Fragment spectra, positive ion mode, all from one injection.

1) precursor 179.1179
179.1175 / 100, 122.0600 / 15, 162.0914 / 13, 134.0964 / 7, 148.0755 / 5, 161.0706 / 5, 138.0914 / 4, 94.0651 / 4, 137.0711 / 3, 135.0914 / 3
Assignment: Ion formula C10H15N2O+; adduct and structure open. (p = 1.00). Eluted at 1.0 min.
Peak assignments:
94.0651: C6H8N+
122.0600: C7H8NO+
134.0964: C9H12N+
135.0914: C8H11N2+
137.0711: C7H9N2O+
138.0914: C8H12NO+
148.0755: C9H10NO+
162.0914: C10H12NO+
179.1175: C10H15N2O+ precursor

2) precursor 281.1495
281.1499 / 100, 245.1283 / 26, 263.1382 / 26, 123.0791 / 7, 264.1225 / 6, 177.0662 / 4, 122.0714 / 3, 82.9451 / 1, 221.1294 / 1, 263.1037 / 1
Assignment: Ion formula C14H21N2O4+; adduct and structure open. (p = 1.00). Eluted at 1.9 min.
Peak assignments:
177.0662: C9H9N2O2+
221.1294: C12H17N2O2+
245.1283: C14H17N2O2+
263.1382: C14H19N2O3+
264.1225: C14H18NO4+
281.1499: C14H21N2O4+ precursor

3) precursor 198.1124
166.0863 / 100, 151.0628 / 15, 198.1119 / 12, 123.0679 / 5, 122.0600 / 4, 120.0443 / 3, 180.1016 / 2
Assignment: C10H16NO3+; most likely C10H15NO3 as [M+H]+. No structure assigned. (p = 0.98). Eluted at 2.0 min.
Peak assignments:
151.0628: C8H9NO2+•
166.0863: C9H12NO2+
198.1119: C10H16NO3+ precursor

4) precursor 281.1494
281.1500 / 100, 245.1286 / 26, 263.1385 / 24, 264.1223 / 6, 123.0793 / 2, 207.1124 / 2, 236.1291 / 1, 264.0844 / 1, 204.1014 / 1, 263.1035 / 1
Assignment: Ion formula C14H21N2O4+; adduct and structure open. (p = 0.99). Eluted at 2.0 min.
Peak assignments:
207.1124: C11H15N2O2+
245.1286: C14H17N2O2+
263.1385: C14H19N2O3+
264.1223: C14H18NO4+
281.1500: C14H21N2O4+ precursor
Ranked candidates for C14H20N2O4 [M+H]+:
NCCCC(NC(Cc1ccccc1)C(=O)O)C(=O)O, p=0.16
2,5-bis(propylamino)terephthalic acid, CCCNc1cc(C(=O)O)c(NCCC)cc1C(=O)O, p=0.09
something else, p=0.75

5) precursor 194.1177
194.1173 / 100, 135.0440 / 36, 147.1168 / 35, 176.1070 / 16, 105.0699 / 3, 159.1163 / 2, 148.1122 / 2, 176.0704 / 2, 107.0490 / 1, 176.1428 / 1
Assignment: C11H16NO2+; most likely C11H15NO2 as [M+H]+. No structure assigned. (p = 0.85). Eluted at 2.0 min.
Peak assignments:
105.0699: C8H9+
135.0440: C8H7O2+
148.1122: C10H14N+
176.1070: C11H14NO+
194.1173: C11H16NO2+ precursor
Ranked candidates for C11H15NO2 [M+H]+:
2-phenyl-2-(propylamino)acetic acid, CCCNC(C(=O)O)c1ccccc1, p=0.14
2-phenyl-2-(trimethylazaniumyl)acetate, C[N+](C)(C)C(C(=O)[O-])c1ccccc1, p=0.07
something else, p=0.79

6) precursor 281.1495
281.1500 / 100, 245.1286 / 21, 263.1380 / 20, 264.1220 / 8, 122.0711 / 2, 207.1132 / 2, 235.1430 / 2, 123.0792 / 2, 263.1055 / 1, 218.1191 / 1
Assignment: Ion formula C14H21N2O4+; adduct and structure open. (p = 0.99). Eluted at 2.1 min.
Peak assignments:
207.1132: C11H15N2O2+
245.1286: C14H17N2O2+
264.1220: C14H18NO4+
281.1500: C14H21N2O4+ precursor
Ranked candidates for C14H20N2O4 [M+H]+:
NCCCC(NC(Cc1ccccc1)C(=O)O)C(=O)O, p=0.16
2,5-bis(propylamino)terephthalic acid, CCCNc1cc(C(=O)O)c(NCCC)cc1C(=O)O, p=0.09
something else, p=0.75

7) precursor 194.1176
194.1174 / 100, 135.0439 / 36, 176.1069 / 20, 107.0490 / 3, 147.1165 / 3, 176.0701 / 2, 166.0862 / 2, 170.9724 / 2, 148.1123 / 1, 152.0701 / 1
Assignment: C11H16NO2+; most likely C11H15NO2 as [M+H]+. No structure assigned. (p = 0.86). Eluted at 2.2 min.
Peak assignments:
107.0490: C7H7O+
135.0439: C8H7O2+
166.0862: C9H12NO2+
176.1069: C11H14NO+
194.1174: C11H16NO2+ precursor
Ranked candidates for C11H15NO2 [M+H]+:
2-phenyl-2-(propylamino)acetic acid, CCCNC(C(=O)O)c1ccccc1, p=0.14
2-phenyl-2-(trimethylazaniumyl)acetate, C[N+](C)(C)C(C(=O)[O-])c1ccccc1, p=0.07
something else, p=0.79

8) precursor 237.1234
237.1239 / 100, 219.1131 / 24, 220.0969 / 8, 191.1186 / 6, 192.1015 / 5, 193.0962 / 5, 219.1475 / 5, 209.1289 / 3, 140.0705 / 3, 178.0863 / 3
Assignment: Ion formula C12H17N2O3+; adduct and structure open. (p = 0.99). Eluted at 2.2 min.
Peak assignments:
140.0705: C7H10NO2+
178.0863: C10H12NO2+
191.1186: C11H15N2O+
192.1015: C11H14NO2+
193.0962: C10H13N2O2+
209.1289: C11H17N2O2+
219.1131: C12H15N2O2+
220.0969: C12H14NO3+
237.1239: C12H17N2O3+ precursor

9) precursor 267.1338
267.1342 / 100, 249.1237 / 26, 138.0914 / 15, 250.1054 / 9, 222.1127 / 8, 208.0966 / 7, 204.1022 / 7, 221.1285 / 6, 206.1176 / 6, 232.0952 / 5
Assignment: Ion formula C13H19N2O4+; adduct and structure open. (p = 0.97). Eluted at 2.2 min.
Peak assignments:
138.0914: C8H12NO+
204.1022: C12H14NO2+
206.1176: C12H16NO2+
208.0966: C11H14NO3+
221.1285: C12H17N2O2+
222.1127: C12H16NO3+
249.1237: C13H17N2O3+
267.1342: C13H19N2O4+ precursor

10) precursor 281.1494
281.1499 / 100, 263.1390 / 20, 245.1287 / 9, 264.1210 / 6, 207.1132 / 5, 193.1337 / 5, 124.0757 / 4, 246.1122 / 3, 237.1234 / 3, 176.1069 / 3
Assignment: Ion formula C14H21N2O4+; adduct and structure open. (p = 0.91). Eluted at 2.2 min.
Peak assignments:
124.0757: C7H10NO+
176.1069: C11H14NO+
193.1337: C11H17N2O+
207.1132: C11H15N2O2+
237.1234: C12H17N2O3+
245.1287: C14H17N2O2+
246.1122: C14H16NO3+
263.1390: C14H19N2O3+
281.1499: C14H21N2O4+ precursor

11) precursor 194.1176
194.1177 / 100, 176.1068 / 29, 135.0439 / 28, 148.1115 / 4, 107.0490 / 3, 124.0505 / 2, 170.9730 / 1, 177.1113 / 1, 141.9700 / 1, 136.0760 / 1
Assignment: C11H16NO2+; most likely C11H15NO2 as [M+H]+. No structure assigned. (p = 0.84). Eluted at 2.3 min.
Peak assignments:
107.0490: C7H7O+
135.0439: C8H7O2+
148.1115: C10H14N+
176.1068: C11H14NO+
194.1177: C11H16NO2+ precursor
Ranked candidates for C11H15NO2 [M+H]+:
2-phenyl-2-(propylamino)acetic acid, CCCNC(C(=O)O)c1ccccc1, p=0.14
2-phenyl-2-(trimethylazaniumyl)acetate, C[N+](C)(C)C(C(=O)[O-])c1ccccc1, p=0.07
something else, p=0.79

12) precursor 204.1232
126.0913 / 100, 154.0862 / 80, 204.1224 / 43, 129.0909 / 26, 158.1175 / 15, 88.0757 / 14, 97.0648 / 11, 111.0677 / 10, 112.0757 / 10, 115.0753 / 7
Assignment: Ion formula C9H18NO4+; adduct and structure open. (p = 1.00). Eluted at 2.3 min.
Peak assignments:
88.0757: C4H10NO+
97.0648: C6H9O+
112.0757: C6H10NO+
115.0753: C6H11O2+
126.0913: C7H12NO+
129.0909: C7H13O2+
154.0862: C8H12NO2+
158.1175: C8H16NO2+
204.1224: C9H18NO4+ precursor

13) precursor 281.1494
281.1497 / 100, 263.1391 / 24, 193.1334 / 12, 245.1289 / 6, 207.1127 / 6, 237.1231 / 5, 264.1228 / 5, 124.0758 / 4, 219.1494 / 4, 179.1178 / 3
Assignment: Ion formula C14H21N2O4+; adduct and structure open. (p = 0.91). Eluted at 2.3 min.
Peak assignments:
124.0758: C7H10NO+
179.1178: C10H15N2O+
193.1334: C11H17N2O+
207.1127: C11H15N2O2+
219.1494: C13H19N2O+
237.1231: C12H17N2O3+
245.1289: C14H17N2O2+
263.1391: C14H19N2O3+
264.1228: C14H18NO4+
281.1497: C14H21N2O4+ precursor

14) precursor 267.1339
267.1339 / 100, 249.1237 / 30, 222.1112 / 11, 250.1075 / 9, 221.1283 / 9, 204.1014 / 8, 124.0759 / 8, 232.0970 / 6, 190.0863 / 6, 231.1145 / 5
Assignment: Ion formula C13H19N2O4+; adduct and structure open. (p = 0.97). Eluted at 2.3 min.
Peak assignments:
124.0759: C7H10NO+
190.0863: C11H12NO2+
204.1014: C12H14NO2+
221.1283: C12H17N2O2+
232.0970: C13H14NO3+
249.1237: C13H17N2O3+
250.1075: C13H16NO4+
267.1339: C13H19N2O4+ precursor

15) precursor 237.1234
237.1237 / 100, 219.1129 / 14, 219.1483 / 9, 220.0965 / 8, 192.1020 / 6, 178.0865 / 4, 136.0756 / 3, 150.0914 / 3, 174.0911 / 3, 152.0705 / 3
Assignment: Ion formula C12H17N2O3+; adduct and structure open. (p = 0.99). Eluted at 2.3 min.
Peak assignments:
136.0756: C8H10NO+
150.0914: C9H12NO+
152.0705: C8H10NO2+
174.0911: C11H12NO+
178.0865: C10H12NO2+
192.1020: C11H14NO2+
219.1129: C12H15N2O2+
220.0965: C12H14NO3+
237.1237: C12H17N2O3+ precursor

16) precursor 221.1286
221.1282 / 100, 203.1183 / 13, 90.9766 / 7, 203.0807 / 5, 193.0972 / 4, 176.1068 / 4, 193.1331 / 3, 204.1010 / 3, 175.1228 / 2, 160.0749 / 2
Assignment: Ion formula C12H17N2O2+; adduct and structure open. (p = 0.99). Eluted at 2.4 min.
Peak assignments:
160.0749: C10H10NO+
175.1228: C11H15N2+
176.1068: C11H14NO+
193.0972: C10H13N2O2+
193.1331: C11H17N2O+
203.1183: C12H15N2O+
204.1010: C12H14NO2+
221.1282: C12H17N2O2+ precursor

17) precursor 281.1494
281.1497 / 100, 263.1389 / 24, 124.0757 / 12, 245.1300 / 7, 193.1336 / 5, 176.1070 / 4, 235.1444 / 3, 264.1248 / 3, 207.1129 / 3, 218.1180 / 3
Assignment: Ion formula C14H21N2O4+; adduct and structure open. (p = 0.96). Eluted at 2.4 min.
Peak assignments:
124.0757: C7H10NO+
176.1070: C11H14NO+
193.1336: C11H17N2O+
207.1129: C11H15N2O2+
218.1180: C13H16NO2+
235.1444: C13H19N2O2+
263.1389: C14H19N2O3+
281.1497: C14H21N2O4+ precursor

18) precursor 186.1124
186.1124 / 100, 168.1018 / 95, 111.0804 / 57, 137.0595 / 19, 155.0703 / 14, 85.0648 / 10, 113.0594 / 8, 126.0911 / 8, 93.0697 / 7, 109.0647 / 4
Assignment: Ion formula C9H16NO3+; adduct and structure open. (p = 1.00). Eluted at 2.4 min.
Peak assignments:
85.0648: C5H9O+
93.0697: C7H9+
111.0804: C7H11O+
113.0594: C6H9O2+
126.0911: C7H12NO+
137.0595: C8H9O2+
155.0703: C8H11O3+
168.1018: C9H14NO2+
186.1124: C9H16NO3+ precursor

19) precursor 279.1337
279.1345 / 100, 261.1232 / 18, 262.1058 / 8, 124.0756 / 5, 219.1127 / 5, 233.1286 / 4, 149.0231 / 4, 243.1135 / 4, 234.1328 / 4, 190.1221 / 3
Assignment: Ion formula C14H19N2O4+; adduct and structure open. (p = 0.91). Eluted at 2.4 min.
Peak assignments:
124.0756: C7H10NO+
149.0231: C8H5O3+
190.1221: C12H16NO+
219.1127: C12H15N2O2+
233.1286: C13H17N2O2+
243.1135: C14H15N2O2+
261.1232: C14H17N2O3+
279.1345: C14H19N2O4+ precursor

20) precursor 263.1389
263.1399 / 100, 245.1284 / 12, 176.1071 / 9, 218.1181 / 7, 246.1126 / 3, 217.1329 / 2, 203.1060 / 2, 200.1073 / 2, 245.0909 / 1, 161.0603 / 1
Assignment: Ion formula C14H19N2O3+; adduct and structure open. (p = 0.99). Eluted at 2.4 min.
Peak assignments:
161.0603: C10H9O2+
176.1071: C11H14NO+
200.1073: C13H14NO+
203.1060: C13H15O2+
217.1329: C13H17N2O+
218.1181: C13H16NO2+
245.1284: C14H17N2O2+
246.1126: C14H16NO3+
263.1399: C14H19N2O3+ precursor

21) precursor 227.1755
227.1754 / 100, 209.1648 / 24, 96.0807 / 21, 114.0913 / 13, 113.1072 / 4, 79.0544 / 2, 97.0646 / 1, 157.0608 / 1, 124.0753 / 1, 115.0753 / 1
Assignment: Ion formula C12H23N2O2+; adduct and structure open. (p = 0.99). Eluted at 2.5 min.
Peak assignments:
79.0544: C6H7+
96.0807: C6H10N+
97.0646: C6H9O+
113.1072: C6H13N2+
114.0913: C6H12NO+
209.1648: C12H21N2O+
227.1754: C12H23N2O2+ precursor

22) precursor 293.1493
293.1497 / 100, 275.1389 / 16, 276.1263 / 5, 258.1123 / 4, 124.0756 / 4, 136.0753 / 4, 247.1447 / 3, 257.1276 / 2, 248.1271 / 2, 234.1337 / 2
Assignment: Ion formula C15H21N2O4+; adduct and structure open. (p = 1.00). Eluted at 2.5 min.
Peak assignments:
124.0756: C7H10NO+
136.0753: C8H10NO+
247.1447: C14H19N2O2+
248.1271: C14H18NO3+
257.1276: C15H17N2O2+
258.1123: C15H16NO3+
275.1389: C15H19N2O3+
293.1497: C15H21N2O4+ precursor
Ranked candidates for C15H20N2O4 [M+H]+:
Bripiodionen, CC(C)C1OC(=C2C(=O)C(CC(N)=O)N=C2O)C=CC1C, p=0.08
Epiderstatin, CC1CC(C)C(O)=NC1=CC(=O)CC1CC(=O)N=C(O)C1, p=0.04
something else, p=0.88

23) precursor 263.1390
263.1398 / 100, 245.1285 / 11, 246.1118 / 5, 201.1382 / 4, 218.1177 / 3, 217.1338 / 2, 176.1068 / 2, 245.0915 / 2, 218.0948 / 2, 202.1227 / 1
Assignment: Ion formula C14H19N2O3+; adduct and structure open. (p = 1.00). Eluted at 2.5 min.
Peak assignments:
176.1068: C11H14NO+
201.1382: C13H17N2+
202.1227: C13H16NO+
217.1338: C13H17N2O+
218.1177: C13H16NO2+
245.1285: C14H17N2O2+
246.1118: C14H16NO3+
263.1398: C14H19N2O3+ precursor

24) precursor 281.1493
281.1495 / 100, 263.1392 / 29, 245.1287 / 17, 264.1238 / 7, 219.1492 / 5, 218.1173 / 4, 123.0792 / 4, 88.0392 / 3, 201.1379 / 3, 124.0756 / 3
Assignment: Ion formula C14H21N2O4+; adduct and structure open. (p = 1.00). Eluted at 2.6 min.
Peak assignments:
88.0392: C3H6NO2+
124.0756: C7H10NO+
201.1379: C13H17N2+
218.1173: C13H16NO2+
219.1492: C13H19N2O+
245.1287: C14H17N2O2+
263.1392: C14H19N2O3+
264.1238: C14H18NO4+
281.1495: C14H21N2O4+ precursor

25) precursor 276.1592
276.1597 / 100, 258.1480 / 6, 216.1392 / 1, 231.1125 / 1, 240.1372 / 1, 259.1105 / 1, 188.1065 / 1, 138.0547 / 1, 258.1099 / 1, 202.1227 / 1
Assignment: Ion formula C16H22NO3+; adduct and structure open. (p = 0.99). Eluted at 2.6 min.
Peak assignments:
138.0547: C7H8NO2+
188.1065: C12H14NO+
202.1227: C13H16NO+
216.1392: C14H18NO+
258.1480: C16H20NO2+
276.1597: C16H22NO3+ precursor
Ranked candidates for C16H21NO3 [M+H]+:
CC1CC23C4=C(O)C(=O)C(C1O)C2CCCN3CC=C4, p=0.09
CC1CC2C(=O)C(O)=C3C=CCN4CCCC2(O)C34C1, p=0.08
O=C1CC2CC3C(=O)C4(O)N5CCCC13C4(CCC5)C2 (in silico), p=0.08
something else, p=0.75

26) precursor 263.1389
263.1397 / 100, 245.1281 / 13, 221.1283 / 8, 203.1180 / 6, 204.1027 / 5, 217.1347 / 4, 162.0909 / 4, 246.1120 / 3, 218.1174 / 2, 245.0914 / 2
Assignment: Ion formula C14H19N2O3+; adduct and structure open. (p = 0.99). Eluted at 2.6 min.
Peak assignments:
162.0909: C10H12NO+
203.1180: C12H15N2O+
204.1027: C12H14NO2+
218.1174: C13H16NO2+
221.1283: C12H17N2O2+
245.1281: C14H17N2O2+
246.1120: C14H16NO3+
263.1397: C14H19N2O3+ precursor

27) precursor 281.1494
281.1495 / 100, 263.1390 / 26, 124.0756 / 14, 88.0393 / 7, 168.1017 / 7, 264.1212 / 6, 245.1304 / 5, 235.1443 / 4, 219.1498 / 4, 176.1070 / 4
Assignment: Ion formula C14H21N2O4+; adduct and structure open. (p = 0.96). Eluted at 2.7 min.
Peak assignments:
88.0393: C3H6NO2+
124.0756: C7H10NO+
168.1017: C9H14NO2+
176.1070: C11H14NO+
219.1498: C13H19N2O+
235.1443: C13H19N2O2+
263.1390: C14H19N2O3+
281.1495: C14H21N2O4+ precursor

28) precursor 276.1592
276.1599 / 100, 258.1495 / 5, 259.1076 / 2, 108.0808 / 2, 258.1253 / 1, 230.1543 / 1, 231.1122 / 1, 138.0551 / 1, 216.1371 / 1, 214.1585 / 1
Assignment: Ion formula C16H22NO3+; adduct and structure open. (p = 1.00). Eluted at 2.7 min.
Peak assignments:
108.0808: C7H10N+
138.0551: C7H8NO2+
214.1585: C15H20N+
230.1543: C15H20NO+
258.1253: C16H18O3+•
258.1495: C16H20NO2+
276.1599: C16H22NO3+ precursor
Ranked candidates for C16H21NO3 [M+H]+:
Annotine, CC12CC34C5CCCN3CC=CC4(O)C1CC5OC2=O, p=0.13
O=C1CC2=C(CCCN3CCC4=CCC(O)CC423)CO1, p=0.06
Annotinine, CC1CC23C4CCCN2CC2OC2C13C1CC4OC1=O, p=0.04
something else, p=0.77

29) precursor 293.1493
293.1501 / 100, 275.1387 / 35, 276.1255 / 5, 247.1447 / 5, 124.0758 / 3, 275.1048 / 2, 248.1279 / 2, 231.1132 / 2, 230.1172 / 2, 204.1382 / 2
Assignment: Ion formula C15H21N2O4+; adduct and structure open. (p = 1.00). Eluted at 2.7 min.
Peak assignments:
124.0758: C7H10NO+
204.1382: C13H18NO+
230.1172: C14H16NO2+
231.1132: C13H15N2O2+
247.1447: C14H19N2O2+
248.1279: C14H18NO3+
275.1387: C15H19N2O3+
293.1501: C15H21N2O4+ precursor
Ranked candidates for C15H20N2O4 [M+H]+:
Bripiodionen, CC(C)C1OC(=C2C(=O)C(CC(N)=O)N=C2O)C=CC1C, p=0.08
Epiderstatin, CC1CC(C)C(O)=NC1=CC(=O)CC1CC(=O)N=C(O)C1, p=0.04
something else, p=0.88

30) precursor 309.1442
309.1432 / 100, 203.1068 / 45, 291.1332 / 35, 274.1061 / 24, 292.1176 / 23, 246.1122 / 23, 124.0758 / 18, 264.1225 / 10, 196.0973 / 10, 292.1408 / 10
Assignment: Ion formula C15H21N2O5+; adduct and structure open. (p = 0.91). Eluted at 2.7 min.
Peak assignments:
124.0758: C7H10NO+
196.0973: C10H14NO3+
203.1068: C13H15O2+
246.1122: C14H16NO3+
264.1225: C14H18NO4+
291.1332: C15H19N2O4+
292.1176: C15H18NO5+
292.1408: C15H20N2O4+•
309.1432: C15H21N2O5+ precursor

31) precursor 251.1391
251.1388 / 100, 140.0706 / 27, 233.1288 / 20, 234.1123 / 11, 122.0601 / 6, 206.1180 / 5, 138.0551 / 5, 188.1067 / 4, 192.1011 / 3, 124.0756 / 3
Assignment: C13H19N2O3+; most likely C13H18N2O3 as [M+H]+. No structure assigned. (p = 0.72). Eluted at 2.7 min.
Peak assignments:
122.0601: C7H8NO+
124.0756: C7H10NO+
138.0551: C7H8NO2+
140.0706: C7H10NO2+
188.1067: C12H14NO+
192.1011: C11H14NO2+
206.1180: C12H16NO2+
233.1288: C13H17N2O2+
234.1123: C13H16NO3+
251.1388: C13H19N2O3+ precursor

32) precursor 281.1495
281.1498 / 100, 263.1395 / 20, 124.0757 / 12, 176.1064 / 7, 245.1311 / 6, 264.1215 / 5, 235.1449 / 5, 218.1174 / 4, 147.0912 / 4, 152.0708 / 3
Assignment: Ion formula C14H21N2O4+; adduct and structure open. (p = 0.96). Eluted at 2.7 min.
Peak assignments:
124.0757: C7H10NO+
147.0912: C9H11N2+
152.0708: C8H10NO2+
176.1064: C11H14NO+
218.1174: C13H16NO2+
235.1449: C13H19N2O2+
263.1395: C14H19N2O3+
281.1498: C14H21N2O4+ precursor

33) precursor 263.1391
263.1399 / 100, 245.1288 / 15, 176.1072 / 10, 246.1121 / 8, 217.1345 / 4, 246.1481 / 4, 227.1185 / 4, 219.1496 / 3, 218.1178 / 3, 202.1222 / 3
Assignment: Ion formula C14H19N2O3+; adduct and structure open. (p = 0.99). Eluted at 2.8 min.
Peak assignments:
176.1072: C11H14NO+
202.1222: C13H16NO+
217.1345: C13H17N2O+
218.1178: C13H16NO2+
219.1496: C13H19N2O+
227.1185: C14H15N2O+
245.1288: C14H17N2O2+
246.1121: C14H16NO3+
263.1399: C14H19N2O3+ precursor

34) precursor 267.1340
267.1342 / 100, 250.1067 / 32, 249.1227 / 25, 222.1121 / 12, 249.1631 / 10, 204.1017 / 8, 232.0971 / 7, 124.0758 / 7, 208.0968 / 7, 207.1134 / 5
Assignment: Ion formula C13H19N2O4+; adduct and structure open. (p = 0.99). Eluted at 2.8 min.
Peak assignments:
124.0758: C7H10NO+
204.1017: C12H14NO2+
207.1134: C11H15N2O2+
208.0968: C11H14NO3+
222.1121: C12H16NO3+
232.0971: C13H14NO3+
249.1227: C13H17N2O3+
250.1067: C13H16NO4+
267.1342: C13H19N2O4+ precursor

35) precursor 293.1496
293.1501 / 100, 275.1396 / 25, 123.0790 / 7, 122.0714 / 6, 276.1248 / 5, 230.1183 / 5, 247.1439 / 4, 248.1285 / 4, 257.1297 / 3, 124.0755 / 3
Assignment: Ion formula C15H21N2O4+; adduct and structure open. (p = 1.00). Eluted at 2.8 min.
Peak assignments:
124.0755: C7H10NO+
230.1183: C14H16NO2+
247.1439: C14H19N2O2+
248.1285: C14H18NO3+
275.1396: C15H19N2O3+
293.1501: C15H21N2O4+ precursor
Ranked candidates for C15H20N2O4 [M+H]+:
Bripiodionen, CC(C)C1OC(=C2C(=O)C(CC(N)=O)N=C2O)C=CC1C, p=0.08
Epiderstatin, CC1CC(C)C(O)=NC1=CC(=O)CC1CC(=O)N=C(O)C1, p=0.04
something else, p=0.88

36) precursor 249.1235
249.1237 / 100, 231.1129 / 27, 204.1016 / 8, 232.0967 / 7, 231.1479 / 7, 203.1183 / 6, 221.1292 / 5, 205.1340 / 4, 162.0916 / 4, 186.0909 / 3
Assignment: Ion formula C13H17N2O3+; adduct and structure open. (p = 1.00). Eluted at 2.8 min.
Peak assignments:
162.0916: C10H12NO+
186.0909: C12H12NO+
203.1183: C12H15N2O+
204.1016: C12H14NO2+
205.1340: C12H17N2O+
221.1292: C12H17N2O2+
231.1129: C13H15N2O2+
232.0967: C13H14NO3+
249.1237: C13H17N2O3+ precursor

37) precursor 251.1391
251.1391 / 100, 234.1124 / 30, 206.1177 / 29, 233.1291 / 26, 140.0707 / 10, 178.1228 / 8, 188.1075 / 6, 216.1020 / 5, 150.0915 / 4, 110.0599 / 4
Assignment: C13H19N2O3+; most likely C13H18N2O3 as [M+H]+. No structure assigned. (p = 0.70). Eluted at 2.8 min.
Peak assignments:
110.0599: C6H8NO+
140.0707: C7H10NO2+
150.0915: C9H12NO+
178.1228: C11H16NO+
188.1075: C12H14NO+
206.1177: C12H16NO2+
216.1020: C13H14NO2+
233.1291: C13H17N2O2+
234.1124: C13H16NO3+
251.1391: C13H19N2O3+ precursor

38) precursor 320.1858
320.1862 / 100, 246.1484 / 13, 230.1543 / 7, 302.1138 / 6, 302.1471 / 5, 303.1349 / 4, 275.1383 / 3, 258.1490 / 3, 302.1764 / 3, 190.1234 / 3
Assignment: Ion formula C18H26NO4+; adduct and structure open. (p = 0.98). Eluted at 2.8 min.
Peak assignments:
190.1234: C12H16NO+
230.1543: C15H20NO+
246.1484: C15H20NO2+
258.1490: C16H20NO2+
320.1862: C18H26NO4+ precursor

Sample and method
Source given for the study: environmental samples
Instrument: Q Exactive
Extract: solid phase extraction (PPL), methanol
Method: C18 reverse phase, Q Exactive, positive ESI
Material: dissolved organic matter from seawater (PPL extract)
Title: Lab ETNP 2017 and 2018
Tags: DOM, marine metabolomes
